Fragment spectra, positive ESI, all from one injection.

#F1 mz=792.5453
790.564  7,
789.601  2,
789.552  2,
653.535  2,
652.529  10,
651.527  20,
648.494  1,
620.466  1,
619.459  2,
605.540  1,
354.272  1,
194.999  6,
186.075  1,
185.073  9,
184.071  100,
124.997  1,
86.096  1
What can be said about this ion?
Composition C45H79NO8P+; not identified further. Likely class: Glycerophospholipids. RT 614 s.
Fragment ions: m/z 184.071 C5H15NO4P+

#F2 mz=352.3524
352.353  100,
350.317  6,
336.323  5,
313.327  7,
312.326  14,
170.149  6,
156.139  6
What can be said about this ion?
Composition C23H46NO+; not identified further. RT 579 s.
Fragment ions: m/z 352.353 C23H46NO+ (precursor); m/z 336.323 C22H42NO+ (CH4 lost); m/z 312.326 C20H42NO+ (C3H4 lost); m/z 156.139 C9H18NO+

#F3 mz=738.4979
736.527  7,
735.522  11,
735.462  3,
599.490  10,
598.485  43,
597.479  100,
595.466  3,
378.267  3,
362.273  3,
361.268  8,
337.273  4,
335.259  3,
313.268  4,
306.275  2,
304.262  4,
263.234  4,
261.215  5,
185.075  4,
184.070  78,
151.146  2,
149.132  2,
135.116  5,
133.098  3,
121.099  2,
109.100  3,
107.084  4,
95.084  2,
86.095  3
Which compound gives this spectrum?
Composition C41H73NO8P+; not identified further. Likely class: Glycerophospholipids. RT 609 s.
Fragment ions: m/z 361.268 C23H37O3+; m/z 184.070 C5H15NO4P+; m/z 135.116 C10H15+; m/z 107.084 C8H11+

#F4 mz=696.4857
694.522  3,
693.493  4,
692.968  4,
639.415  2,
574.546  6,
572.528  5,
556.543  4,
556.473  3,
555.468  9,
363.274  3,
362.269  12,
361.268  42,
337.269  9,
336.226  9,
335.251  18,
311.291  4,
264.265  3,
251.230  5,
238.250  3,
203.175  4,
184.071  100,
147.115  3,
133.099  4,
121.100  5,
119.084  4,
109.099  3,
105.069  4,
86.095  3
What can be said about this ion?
Composition C39H71NO7P+; not identified further. Likely class: Glycerophospholipids. RT 625 s.
Fragment ions: m/z 361.268 C23H37O3+; m/z 337.269 C21H37O3+; m/z 336.226 C16H35NO4P+; m/z 184.071 C5H15NO4P+; m/z 133.099 C10H13+; m/z 121.100 C9H13+; m/z 119.084 C9H11+

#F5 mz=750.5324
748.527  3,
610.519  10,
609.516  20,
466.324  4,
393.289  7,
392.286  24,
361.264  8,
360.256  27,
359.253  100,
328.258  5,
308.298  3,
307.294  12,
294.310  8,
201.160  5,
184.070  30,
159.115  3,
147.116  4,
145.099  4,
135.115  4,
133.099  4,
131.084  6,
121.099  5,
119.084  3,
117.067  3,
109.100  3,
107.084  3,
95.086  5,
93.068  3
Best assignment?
Composition C43H77NO7P+; not identified further. Likely class: Glycerophospholipids. RT 594 s.
Fragment ions: m/z 392.286 C20H43NO4P+; m/z 359.253 C23H35O3+; m/z 201.160 C15H21+; m/z 184.070 C5H15NO4P+; m/z 147.116 C11H15+; m/z 135.115 C10H15+; m/z 133.099 C10H13+; m/z 131.084 C10H11+; m/z 121.099 C9H13+; m/z 95.086 C7H11+

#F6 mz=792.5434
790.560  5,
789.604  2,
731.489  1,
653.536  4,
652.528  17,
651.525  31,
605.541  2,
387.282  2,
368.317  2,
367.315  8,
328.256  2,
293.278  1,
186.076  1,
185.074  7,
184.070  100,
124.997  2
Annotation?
Composition C45H79NO8P+; not identified further. Likely class: Glycerophospholipids. RT 584 s.
Fragment ions: m/z 367.315 C23H43O3+

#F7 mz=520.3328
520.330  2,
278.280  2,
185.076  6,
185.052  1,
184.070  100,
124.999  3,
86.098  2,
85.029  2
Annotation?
Composition C26H51NO7P+; not identified further. Likely class: Glycerophospholipids. RT 618 s.

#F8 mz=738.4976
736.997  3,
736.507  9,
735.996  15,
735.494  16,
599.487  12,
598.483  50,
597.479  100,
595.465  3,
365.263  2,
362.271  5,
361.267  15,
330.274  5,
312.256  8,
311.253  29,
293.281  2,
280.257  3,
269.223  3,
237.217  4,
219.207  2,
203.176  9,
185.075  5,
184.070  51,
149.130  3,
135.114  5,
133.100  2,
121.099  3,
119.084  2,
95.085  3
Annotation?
Composition C41H73NO8P+; not identified further. Likely class: Glycerophospholipids. RT 620 s.
Fragment ions: m/z 203.176 C15H23+; m/z 135.114 C10H15+

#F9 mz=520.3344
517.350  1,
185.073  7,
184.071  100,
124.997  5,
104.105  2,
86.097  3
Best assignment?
C26H51NO7P+; most likely C26H50NO7P as [M+H]+. No structure assigned. RT 610 s.
Fragment ions: m/z 184.071 C5H15NO4P+

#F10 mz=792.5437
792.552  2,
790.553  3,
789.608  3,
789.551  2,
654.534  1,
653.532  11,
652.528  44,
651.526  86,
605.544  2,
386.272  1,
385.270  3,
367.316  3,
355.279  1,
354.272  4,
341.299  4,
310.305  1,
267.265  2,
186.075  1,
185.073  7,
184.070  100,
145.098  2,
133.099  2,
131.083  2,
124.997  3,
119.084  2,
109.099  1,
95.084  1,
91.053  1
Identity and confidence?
Composition C45H79NO8P+; not identified further. RT 595 s.
Fragment ions: m/z 792.552 C45H79NO8P+ (precursor); m/z 184.070 C5H15NO4P+

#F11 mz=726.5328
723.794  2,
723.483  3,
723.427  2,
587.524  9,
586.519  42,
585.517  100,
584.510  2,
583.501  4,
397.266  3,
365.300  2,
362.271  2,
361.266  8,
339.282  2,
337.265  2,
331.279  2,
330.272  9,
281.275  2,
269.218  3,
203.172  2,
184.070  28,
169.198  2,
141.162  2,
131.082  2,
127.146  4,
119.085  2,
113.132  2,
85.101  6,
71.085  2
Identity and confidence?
Composition C41H77NO7P+; not identified further. Likely class: Glycerophospholipids. RT 595 s.
Fragment ions: m/z 127.146 C9H19+; m/z 85.101 C6H13+

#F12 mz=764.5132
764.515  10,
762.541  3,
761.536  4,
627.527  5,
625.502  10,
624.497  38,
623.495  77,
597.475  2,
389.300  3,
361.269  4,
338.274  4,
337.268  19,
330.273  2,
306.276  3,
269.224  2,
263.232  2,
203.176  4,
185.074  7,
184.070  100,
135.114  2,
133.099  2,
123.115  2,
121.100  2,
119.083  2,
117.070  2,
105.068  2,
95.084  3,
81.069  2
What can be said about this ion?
Composition C43H75NO8P+; not identified further. Likely class: Glycerophospholipids. RT 628 s.
Fragment ions: m/z 764.515 C43H75NO8P+ (precursor); m/z 203.176 C15H23+

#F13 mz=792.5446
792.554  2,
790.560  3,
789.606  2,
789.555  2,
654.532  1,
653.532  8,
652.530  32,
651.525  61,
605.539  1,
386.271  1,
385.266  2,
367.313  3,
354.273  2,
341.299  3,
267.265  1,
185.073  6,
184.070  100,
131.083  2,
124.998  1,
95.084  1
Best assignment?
Composition C45H79NO8P+; not identified further. Likely class: Glycerophospholipids. RT 594 s.
Fragment ions: m/z 792.554 C45H79NO8P+ (precursor); m/z 184.070 C5H15NO4P+

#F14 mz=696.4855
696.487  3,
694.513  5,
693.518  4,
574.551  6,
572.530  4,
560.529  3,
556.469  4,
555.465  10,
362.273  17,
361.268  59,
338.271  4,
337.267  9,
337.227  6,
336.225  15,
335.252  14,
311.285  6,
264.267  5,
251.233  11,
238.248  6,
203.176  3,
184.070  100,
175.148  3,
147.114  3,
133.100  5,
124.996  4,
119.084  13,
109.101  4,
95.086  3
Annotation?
Composition C39H71NO7P+; not identified further. Likely class: Glycerophospholipids. RT 626 s.
Fragment ions: m/z 696.487 C39H71NO7P+ (precursor); m/z 336.225 C16H35NO4P+; m/z 264.267 C18H34N+; m/z 251.233 C17H31O+; m/z 184.070 C5H15NO4P+; m/z 133.100 C10H13+; m/z 119.084 C9H11+

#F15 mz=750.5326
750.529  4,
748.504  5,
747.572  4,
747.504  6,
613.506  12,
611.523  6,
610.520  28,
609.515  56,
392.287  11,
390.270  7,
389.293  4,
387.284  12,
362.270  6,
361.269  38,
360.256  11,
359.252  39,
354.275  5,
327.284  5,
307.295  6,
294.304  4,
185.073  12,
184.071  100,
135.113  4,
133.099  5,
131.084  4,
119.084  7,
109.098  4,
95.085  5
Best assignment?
Composition C43H77NO7P+; not identified further. Likely class: Glycerophospholipids. RT 584 s.
Fragment ions: m/z 392.287 C20H43NO4P+; m/z 362.270 C22H36NO3+; m/z 361.269 C23H37O3+; m/z 307.295 C21H39O+; m/z 184.071 C5H15NO4P+; m/z 133.099 C10H13+; m/z 119.084 C9H11+; m/z 95.085 C7H11+

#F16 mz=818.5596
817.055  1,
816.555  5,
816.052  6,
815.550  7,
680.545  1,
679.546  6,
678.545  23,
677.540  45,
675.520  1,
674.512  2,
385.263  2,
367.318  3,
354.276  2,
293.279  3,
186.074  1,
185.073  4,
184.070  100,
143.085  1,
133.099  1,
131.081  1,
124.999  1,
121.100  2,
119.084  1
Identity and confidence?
Composition C47H81NO8P+; not identified further. Likely class: Glycerophospholipids. RT 623 s.
Fragment ions: m/z 184.070 C5H15NO4P+

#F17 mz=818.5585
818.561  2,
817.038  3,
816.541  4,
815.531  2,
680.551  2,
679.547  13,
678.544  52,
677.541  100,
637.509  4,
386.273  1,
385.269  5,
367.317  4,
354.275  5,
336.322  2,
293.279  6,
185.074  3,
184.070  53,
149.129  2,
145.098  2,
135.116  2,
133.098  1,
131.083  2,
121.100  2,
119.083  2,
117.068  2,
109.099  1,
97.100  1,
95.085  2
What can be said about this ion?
Composition C47H81NO8P+; not identified further. Likely class: Glycerophospholipids. RT 597 s.
Fragment ions: m/z 818.561 C47H81NO8P+ (precursor); m/z 184.070 C5H15NO4P+

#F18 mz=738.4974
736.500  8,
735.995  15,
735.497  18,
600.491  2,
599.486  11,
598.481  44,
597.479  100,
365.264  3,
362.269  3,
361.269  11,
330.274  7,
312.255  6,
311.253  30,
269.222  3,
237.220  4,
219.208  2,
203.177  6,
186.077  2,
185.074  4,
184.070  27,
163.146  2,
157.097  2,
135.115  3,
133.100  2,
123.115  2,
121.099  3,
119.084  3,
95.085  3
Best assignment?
Composition C41H73NO8P+; not identified further. RT 621 s.
Fragment ions: m/z 361.269 C23H37O3+; m/z 311.253 C19H35O3+; m/z 237.220 C16H29O+; m/z 203.177 C15H23+

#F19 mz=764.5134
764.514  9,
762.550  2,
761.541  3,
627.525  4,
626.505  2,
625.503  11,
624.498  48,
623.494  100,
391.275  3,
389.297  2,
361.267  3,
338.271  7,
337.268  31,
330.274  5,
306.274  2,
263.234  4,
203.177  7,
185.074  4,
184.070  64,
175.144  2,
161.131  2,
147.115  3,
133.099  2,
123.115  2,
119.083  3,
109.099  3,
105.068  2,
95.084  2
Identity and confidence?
Composition C43H75NO8P+; not identified further. RT 630 s.
Fragment ions: m/z 764.514 C43H75NO8P+ (precursor); m/z 337.268 C21H37O3+; m/z 263.234 C18H31O+; m/z 203.177 C15H23+; m/z 184.070 C5H15NO4P+

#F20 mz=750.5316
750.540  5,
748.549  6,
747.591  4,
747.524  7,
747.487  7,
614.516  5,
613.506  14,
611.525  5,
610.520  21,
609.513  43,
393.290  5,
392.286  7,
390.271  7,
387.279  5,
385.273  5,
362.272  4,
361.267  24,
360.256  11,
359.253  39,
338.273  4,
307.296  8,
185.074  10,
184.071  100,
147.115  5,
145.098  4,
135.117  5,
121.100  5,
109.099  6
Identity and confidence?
Composition C43H77NO7P+; not identified further. Likely class: Glycerophospholipids. RT 586 s.
Fragment ions: m/z 750.540 C43H77NO7P+ (precursor); m/z 392.286 C20H43NO4P+; m/z 390.271 C20H41NO4P+; m/z 359.253 C23H35O3+; m/z 307.296 C21H39O+; m/z 184.071 C5H15NO4P+; m/z 147.115 C11H15+; m/z 135.117 C10H15+; m/z 121.100 C9H13+; m/z 109.099 C8H13+

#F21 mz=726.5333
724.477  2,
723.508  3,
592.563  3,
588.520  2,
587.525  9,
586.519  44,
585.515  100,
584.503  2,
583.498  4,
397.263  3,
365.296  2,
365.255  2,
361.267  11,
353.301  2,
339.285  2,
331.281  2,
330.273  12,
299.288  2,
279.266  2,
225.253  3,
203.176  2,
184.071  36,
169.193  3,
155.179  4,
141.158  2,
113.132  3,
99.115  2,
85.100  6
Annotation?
Composition C41H77NO7P+; not identified further. Likely class: Glycerophospholipids. RT 594 s.
Fragment ions: m/z 184.071 C5H15NO4P+; m/z 85.100 C6H13+

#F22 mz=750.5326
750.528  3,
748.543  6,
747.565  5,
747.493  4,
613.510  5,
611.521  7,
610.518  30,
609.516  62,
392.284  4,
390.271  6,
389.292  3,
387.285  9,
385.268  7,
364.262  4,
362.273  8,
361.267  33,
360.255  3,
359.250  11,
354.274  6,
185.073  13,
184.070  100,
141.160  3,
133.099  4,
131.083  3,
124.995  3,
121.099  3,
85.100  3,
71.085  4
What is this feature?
Composition C43H77NO7P+; not identified further. Likely class: Glycerophospholipids. RT 579 s.
Fragment ions: m/z 390.271 C20H41NO4P+; m/z 387.285 C25H39O3+

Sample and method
Source given for the study: food metagenome
MS platform: maXis
Method: C18 reverse phase UHPLC, ESI positive, Bruker maXis impact HD
Setting: solid material, frozen
Extract: ethanol-water (19:1)
Material: Beef_shortribs_cooked_NS_as_to_fat_eaten
Data set: GFOP - Food - Beverage - Data set 1
